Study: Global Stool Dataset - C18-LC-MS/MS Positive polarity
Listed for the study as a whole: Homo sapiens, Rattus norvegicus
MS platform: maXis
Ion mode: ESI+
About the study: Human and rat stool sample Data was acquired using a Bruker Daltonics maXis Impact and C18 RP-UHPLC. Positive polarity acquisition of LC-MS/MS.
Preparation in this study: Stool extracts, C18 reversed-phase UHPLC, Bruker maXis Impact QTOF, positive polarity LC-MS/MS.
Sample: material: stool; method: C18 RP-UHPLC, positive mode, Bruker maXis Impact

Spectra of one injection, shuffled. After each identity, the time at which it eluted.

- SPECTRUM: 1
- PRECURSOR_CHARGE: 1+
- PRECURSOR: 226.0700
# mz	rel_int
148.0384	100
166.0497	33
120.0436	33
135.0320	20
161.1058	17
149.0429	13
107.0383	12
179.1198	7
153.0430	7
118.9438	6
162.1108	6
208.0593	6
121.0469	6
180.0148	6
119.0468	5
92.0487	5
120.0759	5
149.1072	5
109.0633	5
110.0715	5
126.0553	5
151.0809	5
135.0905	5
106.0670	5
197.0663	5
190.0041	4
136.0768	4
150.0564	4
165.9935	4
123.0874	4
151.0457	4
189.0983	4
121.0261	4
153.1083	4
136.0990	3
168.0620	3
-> C10H12NO5+; most likely C10H11NO5 as [M+H]+. No structure assigned. It comes off at 159 s.
Peak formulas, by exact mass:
  m/z 92.0487 C6H6N+ loss of C4H6O5
  m/z 109.0633 C7H9O+ loss of C3H3NO4
  m/z 120.0436 C7H6NO+ loss of C3H6O4
  m/z 126.0553 C6H8NO2+ loss of C4H4O3
  m/z 148.0384 C8H6NO2+ loss of C2H6O3
  m/z 166.0497 C8H8NO3+ loss of C2H4O2
  m/z 208.0593 C10H10NO4+ loss of H2O
Candidates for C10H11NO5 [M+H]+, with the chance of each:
  O=C(O)CCNc1cc(C(=O)O)ccc1O (in silico) (17%)
  other (83%)

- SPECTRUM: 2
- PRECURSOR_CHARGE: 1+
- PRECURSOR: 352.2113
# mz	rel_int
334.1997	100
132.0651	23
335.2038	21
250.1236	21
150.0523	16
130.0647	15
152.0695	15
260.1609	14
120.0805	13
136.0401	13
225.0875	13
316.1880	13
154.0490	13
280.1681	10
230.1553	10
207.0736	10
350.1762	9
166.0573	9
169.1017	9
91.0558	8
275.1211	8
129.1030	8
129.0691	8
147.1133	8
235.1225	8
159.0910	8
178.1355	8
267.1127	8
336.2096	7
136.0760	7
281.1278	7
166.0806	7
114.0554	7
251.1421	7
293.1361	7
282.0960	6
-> C19H30NO5+; most likely C19H29NO5 as [M+H]+. No structure assigned. It comes off at 210 s.
Peak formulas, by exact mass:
  m/z 114.0554 C5H8NO2+
  m/z 120.0805 C8H10N+
  m/z 129.0691 C10H9+
  m/z 130.0647 C9H8N+
  m/z 132.0651 C5H10NO3+
  m/z 136.0401 C7H6NO2+
  m/z 136.0760 C8H10NO+
  m/z 152.0695 C8H10NO2+
  m/z 154.0490 C7H8NO3+ loss of C12H22O2
  m/z 169.1017 C13H13+ loss of C6H17NO5
  m/z 230.1553 C15H20NO+ loss of C4H10O4
  m/z 250.1236 C17H16NO+ loss of C2H14O4
  m/z 251.1421 C18H19O+ loss of CH11NO4
  m/z 280.1681 C19H22NO+ loss of H8O4
  m/z 293.1361 C16H21O5+ loss of C3H9N
  m/z 316.1880 C19H26NO3+ loss of 2 H2O
  m/z 334.1997 C19H28NO4+ loss of H2O

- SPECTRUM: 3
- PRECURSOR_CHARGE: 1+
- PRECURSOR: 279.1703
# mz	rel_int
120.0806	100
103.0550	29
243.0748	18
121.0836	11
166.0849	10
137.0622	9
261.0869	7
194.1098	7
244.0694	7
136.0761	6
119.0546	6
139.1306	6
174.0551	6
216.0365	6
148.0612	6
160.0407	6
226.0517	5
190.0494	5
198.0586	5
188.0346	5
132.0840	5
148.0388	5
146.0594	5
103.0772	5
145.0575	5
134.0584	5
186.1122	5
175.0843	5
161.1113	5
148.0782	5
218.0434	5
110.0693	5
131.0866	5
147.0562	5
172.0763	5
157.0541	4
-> C15H23N2O3+; most likely C15H22N2O3 as [M+H]+. No structure assigned. Class: Carboxylic acids and derivatives. It comes off at 183 s.
Peak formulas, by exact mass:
  m/z 103.0550 C8H7+ loss of C7H16N2O3
  m/z 120.0806 C8H10N+ loss of C7H13NO3
  m/z 136.0761 C8H10NO+ loss of C7H13NO2
  m/z 146.0594 C9H8NO+ loss of C6H15NO2
  m/z 147.0562 C8H7N2O+ loss of C7H16O2
  m/z 148.0388 C8H6NO2+ loss of C7H17NO
  m/z 166.0849 C9H12NO2+ loss of C6H11NO
  m/z 186.1122 C9H16NO3+ loss of C6H7N

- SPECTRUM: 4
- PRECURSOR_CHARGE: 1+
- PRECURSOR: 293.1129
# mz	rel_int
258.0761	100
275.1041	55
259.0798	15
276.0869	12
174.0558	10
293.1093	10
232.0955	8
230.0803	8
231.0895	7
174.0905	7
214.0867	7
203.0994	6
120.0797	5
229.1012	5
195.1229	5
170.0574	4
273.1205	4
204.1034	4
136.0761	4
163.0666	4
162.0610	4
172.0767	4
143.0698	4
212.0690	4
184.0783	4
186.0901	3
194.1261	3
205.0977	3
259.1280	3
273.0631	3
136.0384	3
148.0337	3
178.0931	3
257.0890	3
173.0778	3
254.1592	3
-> Ion formula C14H17N2O5+; adduct and structure open. It comes off at 201 s.
Peak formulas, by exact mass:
  m/z 120.0797 C8H10N+ loss of C6H7NO5
  m/z 136.0761 C8H10NO+ loss of C6H7NO4
  m/z 174.0558 C10H8NO2+ loss of C4H9NO3
  m/z 174.0905 C11H12NO+ loss of C3H5NO4
  m/z 214.0867 C13H12NO2+ loss of CH5NO3
  m/z 230.0803 C13H12NO3+ loss of CH5NO2
  m/z 232.0955 C13H14NO3+ loss of CH3NO2
  m/z 258.0761 C14H12NO4+ loss of H2O + NH3
  m/z 275.1041 C14H15N2O4+ loss of H2O
  m/z 276.0869 C14H14NO5+ loss of NH3
  m/z 293.1093 precursor

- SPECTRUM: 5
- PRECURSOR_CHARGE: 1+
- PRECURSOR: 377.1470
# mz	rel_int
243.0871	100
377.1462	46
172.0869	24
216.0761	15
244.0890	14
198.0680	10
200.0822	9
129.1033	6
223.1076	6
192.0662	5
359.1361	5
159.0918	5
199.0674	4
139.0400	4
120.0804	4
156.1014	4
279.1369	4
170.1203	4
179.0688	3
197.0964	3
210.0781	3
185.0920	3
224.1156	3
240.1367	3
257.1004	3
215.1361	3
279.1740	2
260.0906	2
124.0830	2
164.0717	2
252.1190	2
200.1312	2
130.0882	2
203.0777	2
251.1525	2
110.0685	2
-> Best structure, with high confidence: Riboflavin, Cc1cc2nc3c(=O)[nH]c(=O)nc-3n(CC(O)C(O)C(O)CO)c2cc1C (C17H20N4O6, [M+H]+). Class: Pteridines and derivatives. It comes off at 195 s.
Peak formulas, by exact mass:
  m/z 120.0804 C8H10N+
  m/z 129.1033 C6H13N2O+
  m/z 139.0400 C7H7O3+
  m/z 159.0918 C10H11N2+
  m/z 172.0869 C10H10N3+
  m/z 192.0662 C10H10NO3+ loss of C7H11N3O3
  m/z 200.0822 C11H10N3O+ loss of C6H11NO5
  m/z 216.0761 C11H10N3O2+ loss of C6H11NO4
  m/z 223.1076 C11H15N2O3+ loss of C6H6N2O3
  m/z 359.1361 C17H19N4O5+ loss of H2O
  m/z 377.1462 precursor
Candidates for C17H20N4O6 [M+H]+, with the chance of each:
  Riboflavin, Cc1cc2nc3c(=O)[nH]c(=O)nc-3n(CC(O)C(O)C(O)CO)c2cc1C (90%)
  other (10%)

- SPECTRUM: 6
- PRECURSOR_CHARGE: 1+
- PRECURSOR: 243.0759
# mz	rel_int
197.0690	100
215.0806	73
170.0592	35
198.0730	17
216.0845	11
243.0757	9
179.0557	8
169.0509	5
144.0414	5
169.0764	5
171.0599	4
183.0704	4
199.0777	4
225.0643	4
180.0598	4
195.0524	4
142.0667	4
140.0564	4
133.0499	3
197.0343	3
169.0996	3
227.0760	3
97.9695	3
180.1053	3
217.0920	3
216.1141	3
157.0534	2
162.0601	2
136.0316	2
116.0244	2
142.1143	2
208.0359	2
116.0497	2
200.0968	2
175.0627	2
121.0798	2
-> C13H11N2O3+; most likely C13H10N2O3 as [M+H]+. No structure assigned. It comes off at 156 s.
Peak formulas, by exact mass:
  m/z 169.0764 C11H9N2+ loss of C2H2O3
  m/z 170.0592 C11H8NO+ loss of C2H3NO2
  m/z 197.0690 C12H9N2O+ loss of CH2O2
  m/z 215.0806 C12H11N2O2+ loss of CO
  m/z 225.0643 C13H9N2O2+ loss of H2O
  m/z 243.0757 precursor
Candidates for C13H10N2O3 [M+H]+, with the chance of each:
  Cc1nc(C(=O)O)cc2c1[nH]c1ccc(O)cc12 (in silico) (8%)
  5-(6-hydroxy-1H-indol-3-yl)-1H-pyrrole-2-carboxylic acid, O=C(O)c1ccc(-c2c[nH]c3cc(O)ccc23)[nH]1 (4%)
  Cc1nc(C(=O)O)cc2c1[nH]c1cc(O)ccc12 (in silico) (3%)
  5-(4-hydroxy-1H-indol-3-yl)-1H-pyrrole-2-carboxylic acid, O=C(O)c1ccc(-c2c[nH]c3cccc(O)c23)[nH]1 (3%)
  other (82%)

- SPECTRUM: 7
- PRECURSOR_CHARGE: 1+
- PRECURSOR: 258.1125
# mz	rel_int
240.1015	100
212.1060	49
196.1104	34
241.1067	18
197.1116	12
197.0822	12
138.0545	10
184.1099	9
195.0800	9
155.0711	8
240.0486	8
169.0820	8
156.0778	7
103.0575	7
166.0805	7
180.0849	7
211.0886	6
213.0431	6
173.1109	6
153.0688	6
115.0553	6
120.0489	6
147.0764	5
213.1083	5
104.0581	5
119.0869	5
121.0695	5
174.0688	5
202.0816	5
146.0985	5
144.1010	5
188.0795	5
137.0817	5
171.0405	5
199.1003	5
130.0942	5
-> C15H16NO3+; most likely C15H15NO3 as [M+H]+. No structure assigned. It comes off at 190 s.
Peak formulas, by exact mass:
  m/z 138.0545 C7H8NO2+ loss of C8H8O
  m/z 153.0688 C12H9+ loss of C3H7NO3
  m/z 155.0711 C8H11O3+ loss of C7H5N
  m/z 195.0800 C14H11O+ loss of CH5NO2
  m/z 196.1104 C14H14N+ loss of CH2O3
  m/z 212.1060 C14H14NO+ loss of CH2O2
  m/z 240.1015 C15H14NO2+ loss of H2O

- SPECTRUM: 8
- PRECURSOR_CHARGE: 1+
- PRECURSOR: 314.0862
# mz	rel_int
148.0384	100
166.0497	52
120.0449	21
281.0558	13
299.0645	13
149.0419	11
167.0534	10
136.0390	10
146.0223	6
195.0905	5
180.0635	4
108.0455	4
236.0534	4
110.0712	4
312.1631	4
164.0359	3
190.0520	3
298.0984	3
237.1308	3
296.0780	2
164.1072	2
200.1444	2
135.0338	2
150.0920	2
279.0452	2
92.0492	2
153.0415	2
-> C13H16NO8+; most likely C13H15NO8 as [M+H]+. No structure assigned. It comes off at 173 s.
Peak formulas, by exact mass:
  m/z 120.0449 C7H6NO+ loss of C6H10O7
  m/z 136.0390 C7H6NO2+ loss of C6H10O6
  m/z 148.0384 C8H6NO2+ loss of C5H10O6
  m/z 166.0497 C8H8NO3+ loss of C5H8O5

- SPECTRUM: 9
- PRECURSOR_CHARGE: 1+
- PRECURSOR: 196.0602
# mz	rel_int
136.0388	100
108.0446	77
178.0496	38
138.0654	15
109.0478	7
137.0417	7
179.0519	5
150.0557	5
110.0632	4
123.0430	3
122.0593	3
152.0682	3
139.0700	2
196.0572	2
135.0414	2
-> Level 3: C9H9NO4 | [M+H]+ | N-Acetyl Mesalazine or isomer | CC(=O)Nc1ccc(O)c(C(=O)O)c1. Compound class: Benzene and substituted derivatives. It comes off at 146 s.
Peak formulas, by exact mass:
  m/z 108.0446 C6H6NO+ loss of C3H4O3
  m/z 136.0388 C7H6NO2+ loss of C2H4O2
  m/z 150.0557 C8H8NO2+ loss of CH2O2
  m/z 178.0496 C9H8NO3+ loss of H2O

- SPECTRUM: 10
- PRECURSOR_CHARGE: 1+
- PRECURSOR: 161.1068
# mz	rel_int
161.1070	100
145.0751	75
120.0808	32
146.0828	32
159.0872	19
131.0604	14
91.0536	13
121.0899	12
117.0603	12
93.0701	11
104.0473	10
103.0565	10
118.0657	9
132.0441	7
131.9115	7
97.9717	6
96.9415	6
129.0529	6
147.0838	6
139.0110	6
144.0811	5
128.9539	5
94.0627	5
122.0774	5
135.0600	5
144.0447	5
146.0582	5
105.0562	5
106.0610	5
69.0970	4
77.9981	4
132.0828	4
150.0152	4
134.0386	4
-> Ion formula C10H13N2+; adduct and structure open. It comes off at 186 s.
Peak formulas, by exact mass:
  m/z 91.0536 C7H7+ loss of C3H6N2
  m/z 93.0701 C7H9+ loss of C3H4N2
  m/z 118.0657 C8H8N+ loss of C2H5N
  m/z 120.0808 C8H10N+ loss of C2H3N
  m/z 131.0604 C8H7N2+ loss of C2H6
  m/z 144.0811 C10H10N+ loss of NH3
  m/z 145.0751 C9H9N2+ loss of CH4
  m/z 161.1070 precursor
